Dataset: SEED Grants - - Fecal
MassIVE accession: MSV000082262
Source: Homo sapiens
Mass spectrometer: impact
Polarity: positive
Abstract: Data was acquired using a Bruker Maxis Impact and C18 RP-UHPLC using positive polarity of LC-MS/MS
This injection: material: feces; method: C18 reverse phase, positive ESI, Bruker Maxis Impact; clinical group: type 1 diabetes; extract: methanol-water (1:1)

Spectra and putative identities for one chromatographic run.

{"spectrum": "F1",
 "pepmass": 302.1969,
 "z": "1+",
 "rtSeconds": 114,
 "msms": [[85.0281, 100, "C4H5O2+"], [86.0321, 8], [91.0536, 9, "C7H7+"], [95.0854, 34, "C7H11+"], [97.9897, 10], [122.0358, 10], [123.0799, 8, "C8H11O+"], [130.0656, 11, "C9H8N+"], [137.0591, 83, "C8H9O2+"], [199.0311, 8], [225.1129, 23, "C12H17O4+"], [236.0611, 9], [243.1256, 8], [302.1971, 36, "C15H28NO5+ (precursor)"]]}
ID: Level 3: CAR 8:1;O | C15H27NO5 | [M+H]+.

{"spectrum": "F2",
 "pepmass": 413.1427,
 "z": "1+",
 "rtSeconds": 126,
 "msms": [[120.0658, 4, "C4H10NO3+"], [136.0616, 100], [137.0626, 7], [162.0414, 59, "C6H4N5O+"], [163.0444, 5], [281.0995, 29, "C10H13N6O4+"], [282.1022, 3]]}
ID: [M+H]+, C15H20N6O8, CC(O)C(NC(=O)Nc1ncnc2c1ncn2C1OC(CO)C(O)C1O)C(=O)O, N6-Threonylcarbamoyladenosine [level 2]

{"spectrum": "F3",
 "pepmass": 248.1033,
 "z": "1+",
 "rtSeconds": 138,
 "msms": [[95.0492, 33, "C6H7O+"], [118.0649, 20, "C8H8N+"], [123.0804, 28, "C8H11O+"], [137.0599, 44, "C8H9O2+"], [146.0596, 51, "C9H8NO+"], [148.0393, 13, "C8H6NO2+"], [151.0746, 13, "C9H11O2+"], [163.0628, 55], [178.0862, 41, "C10H12NO2+"], [205.0847, 24], [218.0553, 17, "C10H8N3O3+"], [232.0714, 28, "C11H10N3O3+"], [233.0795, 100], [248.1034, 84, "C12H14N3O3+ (precursor)"]]}
ID: Likely formula C12H13N3O3 ([M+H]+, ion C12H14N3O3+). Confidence 0.93.
Ranked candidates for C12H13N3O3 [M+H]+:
- COc1cc(C=C2C(=O)N=C(N)N2C)ccc1O (30%)
- none of these (70%)
